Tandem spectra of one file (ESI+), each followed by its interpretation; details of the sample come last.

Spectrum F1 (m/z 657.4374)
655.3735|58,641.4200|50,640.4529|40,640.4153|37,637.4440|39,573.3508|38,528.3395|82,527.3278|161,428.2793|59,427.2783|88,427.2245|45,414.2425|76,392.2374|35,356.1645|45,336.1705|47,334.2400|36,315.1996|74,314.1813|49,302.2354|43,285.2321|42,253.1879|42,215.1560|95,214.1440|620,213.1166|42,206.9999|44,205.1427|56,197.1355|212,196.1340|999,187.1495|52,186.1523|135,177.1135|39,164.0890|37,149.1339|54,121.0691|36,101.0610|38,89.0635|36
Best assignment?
Ion C33H61N4O9+, likely [M+NH4]+ of C33H57N3O9; structure open. Likely class: Peptidomimetics. (p = 0.94). Retention 7.8 min.
Peaks:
  149.1339 C11H17+
  187.1495 C14H19+
  196.1340 C11H18NO2+
  214.1440 C11H20NO3+
  215.1560 C14H19N2+
  253.1879 C9H25N4O4+
  285.2321 C19H29N2+
  314.1813 C12H28NO8+
  336.1705 C20H22N3O2+
  414.2425 C16H36N3O9+
  428.2793 C21H38N3O6+
  527.3278 C31H45NO6+•
Candidates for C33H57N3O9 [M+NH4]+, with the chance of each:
  Enniatin B, CC(C)C1OC(=O)C(C(C)C)N(C)C(=O)C(C(C)C)OC(=O)C(C(C)C)N(C)C(=O)C(C(C)C)OC(=O)C(C(C)C)N(C)C1=O 30%
  CCCC1OC(=O)C(C(C)C)N(C)C(=O)C(CCC)OC(=O)C(C(C)C)N(C)C(=O)C(CCC)OC(=O)C(C(C)C)N(C)C1=O 7%
  not listed 63%

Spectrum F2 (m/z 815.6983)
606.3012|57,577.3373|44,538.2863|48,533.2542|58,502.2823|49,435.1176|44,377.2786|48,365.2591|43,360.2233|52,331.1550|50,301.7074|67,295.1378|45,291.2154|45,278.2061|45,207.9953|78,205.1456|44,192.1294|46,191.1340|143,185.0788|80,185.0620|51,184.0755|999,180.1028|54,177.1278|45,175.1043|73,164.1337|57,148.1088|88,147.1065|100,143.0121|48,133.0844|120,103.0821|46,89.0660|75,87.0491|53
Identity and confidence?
[M+H]+ of SM 42:1;O2, C47H95N2O6P (rule-based lipid annotation). Retention 8.0 min.
Peaks:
  177.1278 C12H17O+
  180.1028 C10H14NO2+
  184.0755 C12H10NO+
  377.2786 C22H37N2O3+

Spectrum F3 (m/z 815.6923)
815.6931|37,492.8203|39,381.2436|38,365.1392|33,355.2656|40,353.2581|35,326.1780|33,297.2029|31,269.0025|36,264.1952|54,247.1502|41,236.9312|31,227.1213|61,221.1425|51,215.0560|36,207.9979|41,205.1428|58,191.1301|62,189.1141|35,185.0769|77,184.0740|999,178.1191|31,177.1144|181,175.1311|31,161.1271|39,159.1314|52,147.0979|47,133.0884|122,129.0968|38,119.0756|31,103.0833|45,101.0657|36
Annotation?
Level 3: SM 42:1;O2 | C47H95N2O6P | [M+H]+. Retention 8.1 min.
Peaks:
  184.0740 C5H15NO4P+
  247.1502 C19H19+
  264.1952 C16H26NO2+
  355.2656 C24H35O2+
  815.6931 C47H96N2O6P+ (precursor)

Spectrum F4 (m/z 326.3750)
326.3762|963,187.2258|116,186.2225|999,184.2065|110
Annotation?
[M]+ of C22H48N: Didecyl-dimethylammonium, CCCCCCCCCC[N+](C)(C)CCCCCCCCCC, or an isomer much like it. (p = 0.96). Retention 8.2 min.
Peaks:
  184.2065 C12H26N+ (C10H22 lost)
  186.2225 C12H28N+ (C10H20 lost)
  326.3762 C22H48N+ (precursor)
Candidates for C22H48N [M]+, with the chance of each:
  Didecyl-dimethylammonium, CCCCCCCCCC[N+](C)(C)CCCCCCCCCC 96%
  not listed 4%

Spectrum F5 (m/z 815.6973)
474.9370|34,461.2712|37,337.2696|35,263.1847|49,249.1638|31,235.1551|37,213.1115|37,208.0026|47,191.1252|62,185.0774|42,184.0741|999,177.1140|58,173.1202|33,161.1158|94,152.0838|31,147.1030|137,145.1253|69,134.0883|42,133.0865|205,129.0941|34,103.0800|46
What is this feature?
Level 3: SM 42:1;O2 | C47H95N2O6P | [M+H]+. Retention 8.7 min.
Peaks:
  147.1030 C7H15O3+
  184.0741 C5H15NO4P+

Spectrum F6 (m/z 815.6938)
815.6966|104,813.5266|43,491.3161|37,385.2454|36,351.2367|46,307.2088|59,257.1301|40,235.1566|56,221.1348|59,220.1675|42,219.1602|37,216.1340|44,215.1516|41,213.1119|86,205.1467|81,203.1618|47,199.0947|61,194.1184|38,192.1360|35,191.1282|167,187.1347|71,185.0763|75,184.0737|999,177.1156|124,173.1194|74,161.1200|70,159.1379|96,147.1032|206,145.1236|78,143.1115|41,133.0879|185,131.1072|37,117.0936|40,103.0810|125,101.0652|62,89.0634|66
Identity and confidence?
sphingomyelin; SM 42:1;O2; C47H95N2O6P; [M+H]+. Retention 9.2 min.
Peaks:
  145.1236 C8H17O2+
  147.1032 C10H13N+•
  159.1379 C9H19O2+
  184.0737 C5H15NO4P+
  815.6966 C47H96N2O6P+ (precursor)

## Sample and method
Sample origin: Mus musculus
Mass spectrometer: maXis 4G
Time: time point 2
Extract: methanol-water (7:3)
Material: feces
Treatment: taurocholic acid gavage
Study: Bile acids gavage experiment
